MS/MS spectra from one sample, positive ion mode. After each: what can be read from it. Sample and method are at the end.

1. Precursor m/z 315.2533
(67.0541,11) <C5H7+>
(79.0542,9) <C6H7+>
(81.0701,48) <C6H9+>
(83.0864,7) <C6H11+>
(93.0712,14)
(95.0859,100) <C7H11+>
(96.0893,11)
(97.1015,6) <C7H13+>
(105.0705,9) <C8H9+>
(107.0847,18) <C8H11+>
(109.1007,55) <C8H13+>
(113.0971,10) <C7H13O+>
(119.0851,10) <C9H11+>
(121.1011,24) <C9H13+>
(123.1165,28) <C9H15+>
(131.0857,10) <C10H11+>
(133.1002,16)
(135.1169,15) <C10H15+>
(137.0933,6)
(137.1337,6)
(145.1007,8) <C11H13+>
(147.1163,14) <C11H15+>
(149.1337,17)
(151.1118,7) <C10H15O+>
(159.1161,6) <C12H15+>
(161.1341,8)
(163.1481,7) <C12H19+>
(169.1233,6) <C10H17O2+>
(173.1333,8) <C13H17+>
(187.1344,12)
(250.2514,5)
(262.2522,5)
(279.2322,13) <C18H31O2+>
(280.2639,22)
(281.2677,7)
(298.2732,9)
ID: Ion C18H35O4+, likely [M+H]+ of C18H34O4; structure open. (p = 0.84). Elutes at 6.1 min.
Chance of each structure for C18H34O4 [M+H]+: 18-hydroxy-(9,10)-epoxy-octadecanoate, O=C(O)CCCCCCCC1OC1CCCCCCCCO, p=0.11 | something else, p=0.89

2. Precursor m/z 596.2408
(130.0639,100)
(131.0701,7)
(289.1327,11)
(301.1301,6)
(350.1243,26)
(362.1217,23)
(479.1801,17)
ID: Unknown. Elutes at 5.8 min.

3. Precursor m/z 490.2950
(104.1078,21) <C5H14NO+>
(124.9974,4)
(184.0734,100) <C5H15NO4P+>
(185.0793,5)
(490.2928,13) <precursor>
ID: lysophosphatidylcholine; LPC 16:3; C24H44NO7P; [M+H]+. Elutes at 6.0 min.

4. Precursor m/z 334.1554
(130.0654,100) <C9H8N+>
(131.0686,10)
(147.0680,4)
(160.0761,12) <C10H10NO+>
(162.0917,32) <C10H12NO+>
(163.0949,5)
(172.0761,19) <C11H10NO+>
(174.0893,9)
(189.1019,31) <C11H13N2O+>
(190.1059,5)
(200.0713,43) <C12H10NO2+>
(201.0726,3)
(217.0973,9) <C12H13N2O2+>
(289.1315,5)
ID: Ion C20H20N3O2+, likely [M+H]+ of C20H19N3O2; structure open. Class: Indoles and derivatives. (p = 0.97). Elutes at 5.2 min.

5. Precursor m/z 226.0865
(81.0337,5) <C5H5O+>
(95.0132,42) <C5H3O2+>
(116.0498,9) <C8H6N+>
(117.0571,6)
(129.0705,4)
(130.0652,100) <C9H8N+>
(131.0679,9)
(144.0446,98) <C9H6NO+>
(145.0482,8)
(153.0695,3)
(156.0796,6)
(158.0601,6) <C10H8NO+>
(180.0806,18) <C13H10N+>
(183.0681,4)
(184.0763,12) <C12H10NO+>
ID: Ion C14H12NO2+, likely [M+H]+ of C14H11NO2; structure open. (p = 0.93). Elutes at 5.2 min.
Chance of each structure for C14H11NO2 [M+H]+: 2-(indol-3-yl)acetylfuran, O=C(Cc1c[nH]c2ccccc12)c1ccco1, p=0.43 | O=C(Cc1ccco1)c1c[nH]c2ccccc12 (in silico), p=0.03 | something else, p=0.54

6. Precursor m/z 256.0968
(95.0129,26) <C5H3O2+>
(118.0643,3)
(130.0645,17) <C9H8N+>
(132.0453,23) <C8H6NO+>
(132.0787,9)
(144.0430,4)
(145.0511,13)
(146.0587,18)
(147.0675,46) <C9H9NO+•>
(148.0751,8) <C9H10NO+>
(157.0526,16) <C10H7NO+•>
(158.0712,16)
(159.0322,11) <C9H5NO2+•>
(160.0755,100) <C10H10NO+>
(161.0801,14)
(167.0738,4)
(174.0550,69) <C10H8NO2+>
(175.0616,5)
(177.0426,6)
(183.0699,5)
(184.0724,3)
(186.0901,5)
(194.0619,3)
(195.0692,5)
(199.0639,8)
(210.0884,5)
(212.0709,3)
(214.0850,15)
(223.0615,6)
(228.1021,5) <C14H14NO2+>
(256.0962,8) <precursor>
ID: Ion C15H14NO3+, likely [M+H]+ of C15H13NO3; structure open. (p = 0.96). Elutes at 5.3 min.
Chance of each structure for C15H13NO3 [M+H]+: COc1cccc2[nH]cc(CC(=O)c3ccco3)c12 (in silico), p=0.07 | COc1ccc2[nH]cc(CC(=O)c3ccco3)c2c1 (in silico), p=0.03 | something else, p=0.90

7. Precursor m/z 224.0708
(115.0551,3)
(130.0664,3)
(132.0430,25)
(141.0693,23) <C11H9+>
(154.0659,9) <C11H8N+>
(166.0674,4)
(167.0729,99) <C12H9N+•>
(168.0805,100) <C12H10N+>
(169.0663,6)
(169.0853,10)
(196.0764,98) <C13H10NO+>
(197.0788,12)
(224.0710,5) <precursor>
ID: Ion C14H10NO2+, likely [M+H]+ of C14H9NO2; structure open. (p = 1.00). Elutes at 4.8 min.

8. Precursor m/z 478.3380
(60.0481,4)
(102.0552,6) <C4H8NO2+>
(109.1030,4)
(133.1005,4)
(188.0942,3)
(206.1003,4)
(224.1133,7) <C8H18NO6+>
(280.2648,26)
(281.2669,6)
(298.2747,27) <C18H36NO2+>
(299.2785,8)
(316.2849,100) <C18H38NO3+>
(317.2910,24)
(318.2902,4)
(340.2899,3)
(349.0145,3)
(358.2924,4)
(460.3285,4)
(461.3302,3)
(478.3378,15) <precursor>
ID: Ion C24H48NO8+, likely [M+H]+ of C24H47NO8; structure open. (p = 0.96). Elutes at 5.9 min.

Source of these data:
Source given for the study: food metagenome
MS platform: maXis
Sample: food category: food_source_plant; extract: ethanol-water (19:1); setting: solid material, frozen; material: Sauerkraut_canned_low_sodium; method: C18 reverse phase UHPLC, ESI positive, Bruker maXis impact HD
Study: GFOP - Food - Beverage - Data set 1
